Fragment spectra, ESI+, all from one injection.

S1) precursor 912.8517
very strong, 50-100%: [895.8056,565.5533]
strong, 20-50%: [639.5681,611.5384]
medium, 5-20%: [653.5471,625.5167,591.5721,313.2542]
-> Unknown. Retention time: 10.9 min.

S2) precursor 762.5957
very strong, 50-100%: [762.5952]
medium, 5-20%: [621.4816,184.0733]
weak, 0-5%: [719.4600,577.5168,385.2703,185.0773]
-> Fragments are those of a phosphatidylcholine. Mass fits PC 34:0, C42H84NO8P, as [M+H]+. Retention time: 14.2 min.
Fragment ions: 762.5952 = C42H85NO8P+ precursor; 577.5168 = C37H69O4+; 385.2703 = C18H42O6P+

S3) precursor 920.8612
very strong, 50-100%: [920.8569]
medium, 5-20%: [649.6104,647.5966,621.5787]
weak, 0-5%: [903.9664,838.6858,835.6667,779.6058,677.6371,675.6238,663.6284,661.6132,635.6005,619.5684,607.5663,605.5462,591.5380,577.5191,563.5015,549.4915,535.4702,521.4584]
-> Lipid: TG 55:1 (C58H110O6, [M+NH4]+). Retention time: 11.2 min.
Fragment ions: 920.8569 = C58H114NO6+ precursor; 663.6284 = C43H83O4+; 661.6132 = C43H81O4+; 649.6104 = C42H81O4+; 647.5966 = C42H79O4+; 635.6005 = C41H79O4+; 621.5787 = C40H77O4+; 619.5684 = C40H75O4+; 607.5663 = C39H75O4+; 591.5380 = C38H71O4+; 577.5191 = C37H69O4+; 563.5015 = C36H67O4+; 549.4915 = C35H65O4+; 535.4702 = C34H63O4+; 521.4584 = C33H61O4+

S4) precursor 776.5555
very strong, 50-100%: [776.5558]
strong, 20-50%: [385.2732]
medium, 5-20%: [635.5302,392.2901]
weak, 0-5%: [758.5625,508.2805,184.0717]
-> Composition C45H79NO7P+; not identified further. Confidence 1.00. Retention time: 12.5 min.
Fragment ions: 776.5558 = C45H79NO7P+ precursor; 508.2805 = C27H43NO6P+

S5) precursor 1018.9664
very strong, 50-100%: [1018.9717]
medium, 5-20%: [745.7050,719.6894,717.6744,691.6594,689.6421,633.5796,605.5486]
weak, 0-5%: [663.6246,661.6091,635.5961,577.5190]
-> triacylglycerol; TG 62:1; C65H124O6; [M+NH4]+. Retention time: 12.1 min.
Fragment ions: 1018.9717 = C65H128NO6+ precursor; 745.7050 = C49H93O4+; 719.6894 = C47H91O4+; 717.6744 = C47H89O4+; 691.6594 = C45H87O4+; 689.6421 = C45H85O4+; 635.5961 = C41H79O4+; 633.5796 = C41H77O4+; 605.5486 = C39H73O4+; 577.5190 = C37H69O4+

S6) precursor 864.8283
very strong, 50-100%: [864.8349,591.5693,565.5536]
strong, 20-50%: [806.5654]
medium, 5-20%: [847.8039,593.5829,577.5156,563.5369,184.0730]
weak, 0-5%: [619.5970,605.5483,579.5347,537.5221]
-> Unknown. Retention time: 11.2 min.

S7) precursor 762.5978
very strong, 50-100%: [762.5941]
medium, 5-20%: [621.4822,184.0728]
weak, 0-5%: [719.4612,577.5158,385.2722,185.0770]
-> PC 34:0, C42H84NO8P, [M+H]+; phosphatidylcholine by its class-specific fragments. Retention time: 13.3 min.

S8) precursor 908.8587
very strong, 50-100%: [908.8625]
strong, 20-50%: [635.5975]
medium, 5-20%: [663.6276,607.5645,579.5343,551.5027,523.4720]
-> Lipid: TG 54:0 (C57H110O6, [M+NH4]+). Sum composition; the individual chains are not resolved. Retention time: 11.2 min.
Fragment ions: 908.8625 = C57H114NO6+ precursor; 663.6276 = C43H83O4+; 635.5975 = C41H79O4+; 607.5645 = C39H75O4+; 579.5343 = C37H71O4+; 551.5027 = C35H67O4+; 523.4720 = C33H63O4+

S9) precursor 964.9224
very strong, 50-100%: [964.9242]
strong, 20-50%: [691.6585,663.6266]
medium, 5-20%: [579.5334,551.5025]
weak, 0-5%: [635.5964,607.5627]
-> Level 3: TG 58:0 | C61H118O6 | [M+NH4]+. Sum composition; the individual chains are not resolved. Retention time: 11.8 min.
Fragment ions: 964.9242 = C61H122NO6+ precursor; 691.6585 = C45H87O4+; 663.6266 = C43H83O4+; 635.5964 = C41H79O4+; 579.5334 = C37H71O4+; 551.5025 = C35H67O4+

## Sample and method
Species: Mus musculus
Material: kidney
Enos background: +/+
Health: control
Genotype: db/m
Title: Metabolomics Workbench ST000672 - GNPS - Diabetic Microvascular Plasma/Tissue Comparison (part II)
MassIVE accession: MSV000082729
